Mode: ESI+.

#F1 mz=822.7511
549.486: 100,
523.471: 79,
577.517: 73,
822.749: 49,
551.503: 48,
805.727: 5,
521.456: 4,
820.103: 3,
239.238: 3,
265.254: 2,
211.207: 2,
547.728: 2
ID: triacylglycerol; TG 48:1; C51H96O6; [M+NH4]+. Retention 623 s.
Peak assignments: 521.456 C33H61O4+; 523.471 C33H63O4+; 549.486 C35H65O4+; 551.503 C35H67O4+; 577.517 C37H69O4+; 805.727 C51H97O6+ (NH3 lost); 822.749 C51H100NO6+ precursor

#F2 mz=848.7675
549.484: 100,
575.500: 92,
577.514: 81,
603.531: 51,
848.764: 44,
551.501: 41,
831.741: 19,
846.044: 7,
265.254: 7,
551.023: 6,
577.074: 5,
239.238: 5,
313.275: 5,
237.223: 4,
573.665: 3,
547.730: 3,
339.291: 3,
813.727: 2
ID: triacylglycerol; TG 50:2; C53H98O6; [M+NH4]+. Retention 623 s.
Peak assignments: 237.223 C16H29O+; 239.238 C16H31O+; 265.254 C18H33O+; 313.275 C19H37O3+; 551.501 C35H67O4+; 831.741 C53H99O6+ (NH3 lost); 848.764 C53H102NO6+ precursor

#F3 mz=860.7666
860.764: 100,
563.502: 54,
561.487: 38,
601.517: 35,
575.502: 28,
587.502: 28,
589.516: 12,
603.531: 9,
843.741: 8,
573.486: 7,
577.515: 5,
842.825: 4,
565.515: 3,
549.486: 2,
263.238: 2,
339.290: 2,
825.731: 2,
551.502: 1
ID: Level 3: TG 51:3 | C54H98O6 | [M+NH4]+. Retention 623 s.
Peak assignments: 549.486 C35H65O4+; 561.487 C36H65O4+; 563.502 C36H67O4+; 573.486 C37H65O4+; 575.502 C37H67O4+; 587.502 C38H67O4+; 589.516 C38H69O4+; 601.517 C39H69O4+; 603.531 C39H71O4+; 843.741 C54H99O6+ (NH3 lost); 860.764 C54H102NO6+ precursor

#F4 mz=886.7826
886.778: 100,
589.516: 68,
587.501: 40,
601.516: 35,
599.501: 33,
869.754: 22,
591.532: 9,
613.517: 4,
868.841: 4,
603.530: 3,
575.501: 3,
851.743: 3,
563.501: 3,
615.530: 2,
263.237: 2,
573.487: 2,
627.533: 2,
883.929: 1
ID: The ion is best explained as C56H104NO6+. Retention 624 s.
Peak assignments: 575.501 C37H67O4+; 587.501 C38H67O4+; 589.516 C38H69O4+; 591.532 C38H71O4+; 599.501 C39H67O4+; 601.516 C39H69O4+; 613.517 C40H69O4+; 886.778 C56H104NO6+ precursor

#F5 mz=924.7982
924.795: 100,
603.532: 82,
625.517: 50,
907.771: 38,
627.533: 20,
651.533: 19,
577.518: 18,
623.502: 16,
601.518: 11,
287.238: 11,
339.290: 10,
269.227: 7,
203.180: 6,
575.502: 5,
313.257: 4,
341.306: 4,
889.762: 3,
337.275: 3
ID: [M+NH4]+ of TG 56:6, C59H102O6 (rule-based lipid annotation). Retention 627 s.
Peak assignments: 203.180 C15H23+; 269.227 C20H29+; 287.238 C20H31O+; 339.290 C21H39O3+; 341.306 C21H41O3+; 575.502 C37H67O4+; 577.518 C37H69O4+; 601.518 C39H69O4+; 603.532 C39H71O4+; 623.502 C41H67O4+; 625.517 C41H69O4+; 627.533 C41H71O4+; 651.533 C43H71O4+; 889.762 C59H101O5+ (H2O + NH3 lost); 907.771 C59H103O6+ (NH3 lost); 924.795 C59H106NO6+ precursor

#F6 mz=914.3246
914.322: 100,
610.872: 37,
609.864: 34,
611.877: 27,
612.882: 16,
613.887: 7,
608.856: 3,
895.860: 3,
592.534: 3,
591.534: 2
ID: No confident match or formula. Retention 632 s.

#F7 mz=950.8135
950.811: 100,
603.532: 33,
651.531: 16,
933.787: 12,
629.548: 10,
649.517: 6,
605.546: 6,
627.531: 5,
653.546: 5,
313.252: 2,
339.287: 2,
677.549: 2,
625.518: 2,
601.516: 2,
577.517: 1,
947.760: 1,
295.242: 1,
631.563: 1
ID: Level 3: TG 58:7 | C61H104O6 | [M+NH4]+. Retention 632 s.
Peak assignments: 313.252 C22H33O+; 577.517 C37H69O4+; 601.516 C39H69O4+; 603.532 C39H71O4+; 625.518 C41H69O4+; 627.531 C41H71O4+; 629.548 C41H73O4+; 649.517 C43H69O4+; 651.531 C43H71O4+; 677.549 C45H73O4+; 933.787 C61H105O6+ (NH3 lost); 950.811 C61H108NO6+ precursor

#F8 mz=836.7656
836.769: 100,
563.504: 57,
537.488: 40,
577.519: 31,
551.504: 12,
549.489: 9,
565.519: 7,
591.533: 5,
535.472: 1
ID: Level 3: TG 49:1 | C52H98O6 | [M+NH4]+. Retention 634 s.
Peak assignments: 537.488 C34H65O4+; 549.489 C35H65O4+; 551.504 C35H67O4+; 563.504 C36H67O4+; 565.519 C36H69O4+; 577.519 C37H69O4+; 591.533 C38H71O4+; 836.769 C52H102NO6+ precursor

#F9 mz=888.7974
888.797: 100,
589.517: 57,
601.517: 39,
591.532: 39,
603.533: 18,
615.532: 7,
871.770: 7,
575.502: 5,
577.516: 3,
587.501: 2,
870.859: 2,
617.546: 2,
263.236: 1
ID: [M+NH4]+ of TG 53:3, C56H102O6 (rule-based lipid annotation). Sum composition; the individual chains are not resolved. Retention 636 s.
Peak assignments: 575.502 C37H67O4+; 577.516 C37H69O4+; 587.501 C38H67O4+; 589.517 C38H69O4+; 591.532 C38H71O4+; 601.517 C39H69O4+; 603.533 C39H71O4+; 615.532 C40H71O4+; 888.797 C56H106NO6+ precursor

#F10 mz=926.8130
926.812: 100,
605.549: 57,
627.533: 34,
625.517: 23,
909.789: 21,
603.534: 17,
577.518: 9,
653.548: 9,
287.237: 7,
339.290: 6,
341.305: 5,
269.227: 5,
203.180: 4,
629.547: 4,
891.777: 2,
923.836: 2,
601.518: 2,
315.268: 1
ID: triacylglycerol; TG 56:5; C59H104O6; [M+NH4]+. Only the total of carbons and double bonds is known. Retention 637 s.
Peak assignments: 203.180 C15H23+; 269.227 C20H29+; 287.237 C20H31O+; 339.290 C21H39O3+; 341.305 C21H41O3+; 577.518 C37H69O4+; 603.534 C39H71O4+; 605.549 C39H73O4+; 625.517 C41H69O4+; 627.533 C41H71O4+; 629.547 C41H73O4+; 653.548 C43H73O4+; 909.789 C59H105O6+ (NH3 lost); 926.812 C59H108NO6+ precursor

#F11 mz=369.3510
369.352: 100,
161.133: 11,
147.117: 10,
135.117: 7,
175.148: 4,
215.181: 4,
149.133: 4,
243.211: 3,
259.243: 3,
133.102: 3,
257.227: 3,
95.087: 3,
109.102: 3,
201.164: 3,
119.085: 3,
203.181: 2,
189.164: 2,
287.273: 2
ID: Composition C27H45+; not identified further. Likely class: Steroids and steroid derivatives. Retention 638 s.
Peak assignments: 95.087 C7H11+; 109.102 C8H13+; 119.085 C9H11+; 133.102 C10H13+; 135.117 C10H15+; 147.117 C11H15+; 149.133 C11H17+; 161.133 C12H17+; 175.148 C13H19+ (C14H26 lost); 189.164 C14H21+ (C13H24 lost); 201.164 C15H21+ (C12H24 lost); 203.181 C15H23+ (C12H22 lost); 215.181 C16H23+ (C11H22 lost); 243.211 C18H27+ (C9H18 lost); 257.227 C19H29+ (C8H16 lost); 259.243 C19H31+ (C8H14 lost); 287.273 C21H35+ (C6H10 lost); 369.352 C27H45+ precursor

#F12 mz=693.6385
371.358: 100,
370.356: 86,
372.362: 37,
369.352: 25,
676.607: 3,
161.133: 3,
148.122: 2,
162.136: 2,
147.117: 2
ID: Unassigned. Retention 638 s.

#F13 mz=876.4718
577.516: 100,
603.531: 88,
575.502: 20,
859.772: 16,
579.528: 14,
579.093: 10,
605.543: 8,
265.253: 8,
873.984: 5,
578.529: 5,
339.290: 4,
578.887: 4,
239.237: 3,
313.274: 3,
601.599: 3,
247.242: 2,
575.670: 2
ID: Unassigned. Retention 639 s.

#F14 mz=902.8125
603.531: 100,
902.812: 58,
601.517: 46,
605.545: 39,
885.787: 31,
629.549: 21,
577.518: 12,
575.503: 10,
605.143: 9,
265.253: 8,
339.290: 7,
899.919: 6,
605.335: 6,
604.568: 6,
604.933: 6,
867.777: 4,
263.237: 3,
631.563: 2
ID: [M+NH4]+ of TG 54:3, C57H104O6 (rule-based lipid annotation). Retention 640 s.
Peak assignments: 265.253 C18H33O+; 339.290 C21H39O3+; 575.503 C37H67O4+; 577.518 C37H69O4+; 601.517 C39H69O4+; 603.531 C39H71O4+; 604.568 C39H74NO3+; 629.549 C41H73O4+; 867.777 C57H103O5+ (H2O + NH3 lost); 885.787 C57H105O6+ (NH3 lost); 902.812 C57H108NO6+ precursor

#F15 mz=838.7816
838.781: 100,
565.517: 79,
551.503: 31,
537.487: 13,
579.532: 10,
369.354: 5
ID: Lipid: TG 49:0 (C52H100O6, [M+NH4]+). Retention 644 s.
Peak assignments: 369.354 C27H45+; 537.487 C34H65O4+; 551.503 C35H67O4+; 565.517 C36H69O4+; 579.532 C37H71O4+; 838.781 C52H104NO6+ precursor

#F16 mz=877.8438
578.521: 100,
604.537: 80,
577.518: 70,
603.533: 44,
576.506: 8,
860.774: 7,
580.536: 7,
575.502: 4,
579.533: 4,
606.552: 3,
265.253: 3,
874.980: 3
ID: Not annotated. Retention 645 s.

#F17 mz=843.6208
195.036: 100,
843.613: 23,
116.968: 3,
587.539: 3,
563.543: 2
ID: No confident match or formula. Retention 648 s.

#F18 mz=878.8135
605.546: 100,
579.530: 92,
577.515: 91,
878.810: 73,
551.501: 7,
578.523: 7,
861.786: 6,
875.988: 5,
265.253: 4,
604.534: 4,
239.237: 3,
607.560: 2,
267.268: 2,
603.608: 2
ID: triacylglycerol; TG 52:1; C55H104O6; [M+NH4]+. Retention 649 s.
Peak assignments: 551.501 C35H67O4+; 861.786 C55H105O6+ (NH3 lost); 878.810 C55H108NO6+ precursor

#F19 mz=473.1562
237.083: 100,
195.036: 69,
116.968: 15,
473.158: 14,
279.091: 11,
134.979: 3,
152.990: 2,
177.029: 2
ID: No confident match or formula. Retention 651 s.

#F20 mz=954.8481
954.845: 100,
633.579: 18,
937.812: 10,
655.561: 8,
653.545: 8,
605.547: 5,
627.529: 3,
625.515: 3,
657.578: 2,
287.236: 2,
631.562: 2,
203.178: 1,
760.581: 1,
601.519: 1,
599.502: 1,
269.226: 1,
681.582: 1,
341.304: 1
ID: Composition C61H112NO6+; not identified further. Likely class: Glycerolipids. Retention 653 s.
Peak assignments: 203.178 C15H23+; 269.226 C20H29+; 287.236 C20H31O+; 341.304 C21H41O3+; 599.502 C39H67O4+; 601.519 C39H69O4+; 605.547 C39H73O4+; 633.579 C41H77O4+; 681.582 C45H77O4+; 954.845 C61H112NO6+ precursor

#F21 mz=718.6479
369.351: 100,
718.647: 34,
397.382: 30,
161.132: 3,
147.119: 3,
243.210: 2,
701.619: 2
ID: Fragments are those of a cholesteryl ester. Mass fits CE 22:4, C49H80O2, as [M+NH4]+. Retention 654 s.
Peak assignments: 369.351 C27H45+; 397.382 C29H49+; 718.647 C49H84NO2+ precursor

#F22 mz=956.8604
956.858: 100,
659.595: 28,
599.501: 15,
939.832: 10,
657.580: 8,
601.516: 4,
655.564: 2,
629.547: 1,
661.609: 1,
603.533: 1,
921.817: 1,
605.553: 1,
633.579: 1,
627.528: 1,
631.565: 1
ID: Composition C61H114NO6+; not identified further. Likely class: Glycerolipids. Retention 657 s.
Peak assignments: 599.501 C39H67O4+; 601.516 C39H69O4+; 603.533 C39H71O4+; 629.547 C41H73O4+; 655.564 C43H75O4+; 657.580 C43H77O4+; 659.595 C43H79O4+; 661.609 C43H81O4+; 956.858 C61H114NO6+ precursor

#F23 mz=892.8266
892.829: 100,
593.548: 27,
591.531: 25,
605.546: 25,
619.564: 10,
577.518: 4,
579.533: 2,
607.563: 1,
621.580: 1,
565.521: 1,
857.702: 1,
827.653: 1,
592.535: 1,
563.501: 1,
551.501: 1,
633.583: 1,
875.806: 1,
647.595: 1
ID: triacylglycerol; TG 53:1; C56H106O6; [M+NH4]+. Retention 661 s.
Peak assignments: 577.518 C37H69O4+; 579.533 C37H71O4+; 593.548 C38H73O4+; 607.563 C39H75O4+; 619.564 C40H75O4+; 621.580 C40H77O4+; 892.829 C56H110NO6+ precursor

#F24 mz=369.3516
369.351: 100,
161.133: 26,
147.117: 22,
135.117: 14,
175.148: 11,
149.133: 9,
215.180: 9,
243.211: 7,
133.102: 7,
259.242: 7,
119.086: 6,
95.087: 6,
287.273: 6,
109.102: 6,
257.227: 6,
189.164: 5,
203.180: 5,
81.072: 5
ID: Composition C27H45+; not identified further. Retention 661 s.
Peak assignments: 95.087 C7H11+; 109.102 C8H13+; 119.086 C9H11+; 133.102 C10H13+; 135.117 C10H15+; 147.117 C11H15+; 149.133 C11H17+; 161.133 C12H17+; 175.148 C13H19+ (C14H26 lost); 189.164 C14H21+ (C13H24 lost); 203.180 C15H23+ (C12H22 lost); 215.180 C16H23+ (C11H22 lost); 243.211 C18H27+ (C9H18 lost); 257.227 C19H29+ (C8H16 lost); 259.242 C19H31+ (C8H14 lost); 287.273 C21H35+ (C6H10 lost); 369.351 C27H45+ precursor

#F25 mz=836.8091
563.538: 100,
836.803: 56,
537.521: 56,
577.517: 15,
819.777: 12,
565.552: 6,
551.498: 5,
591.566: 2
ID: Best ion formula, uncertain: C53H106NO5+. Retention 662 s.
Peak assignments: 563.538 C37H71O3+; 565.552 C37H73O3+; 819.777 C53H103O5+ (NH3 lost); 836.803 C53H106NO5+ precursor

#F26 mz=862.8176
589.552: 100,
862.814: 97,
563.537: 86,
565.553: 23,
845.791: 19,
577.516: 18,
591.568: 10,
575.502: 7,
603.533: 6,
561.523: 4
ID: [M+NH4]+ of TG O-52:2, C55H104O5; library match, given at the level the spectrum supports. Sum composition; the individual chains are not resolved. (ether triacylglycerol). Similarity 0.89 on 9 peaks. Retention 666 s.
Peak assignments: 561.523 C37H69O3+; 563.537 C37H71O3+; 577.516 C37H69O4+; 591.568 C39H75O3+

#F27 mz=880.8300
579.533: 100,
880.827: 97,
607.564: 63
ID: Likely formula C55H106O6 ([M+NH4]+, ion C55H110NO6+). Retention 667 s.
Peak assignments: 579.533 C37H71O4+; 607.564 C39H75O4+; 880.827 C55H110NO6+ precursor

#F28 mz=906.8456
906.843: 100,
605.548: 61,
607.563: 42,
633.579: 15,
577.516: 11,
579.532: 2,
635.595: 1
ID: Level 3: TG 54:1 | C57H108O6 | [M+NH4]+. Retention 668 s.
Peak assignments: 577.516 C37H69O4+; 605.548 C39H73O4+; 607.563 C39H75O4+; 633.579 C41H77O4+; 906.843 C57H112NO6+ precursor

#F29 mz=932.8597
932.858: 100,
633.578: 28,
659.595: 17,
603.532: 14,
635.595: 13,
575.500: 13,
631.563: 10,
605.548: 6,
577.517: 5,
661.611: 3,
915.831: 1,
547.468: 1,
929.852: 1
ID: [M+NH4]+ of TG 56:2, C59H110O6 (rule-based lipid annotation). Retention 670 s.
Peak assignments: 575.500 C37H67O4+; 577.517 C37H69O4+; 603.532 C39H71O4+; 605.548 C39H73O4+; 631.563 C41H75O4+; 633.578 C41H77O4+; 635.595 C41H79O4+; 659.595 C43H79O4+; 661.611 C43H81O4+; 932.858 C59H114NO6+ precursor

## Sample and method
Species: Homo sapiens
This injection: material: fasted plasma; clinical group: bipolar disorder (type I); method: positive mode QTOF
Title: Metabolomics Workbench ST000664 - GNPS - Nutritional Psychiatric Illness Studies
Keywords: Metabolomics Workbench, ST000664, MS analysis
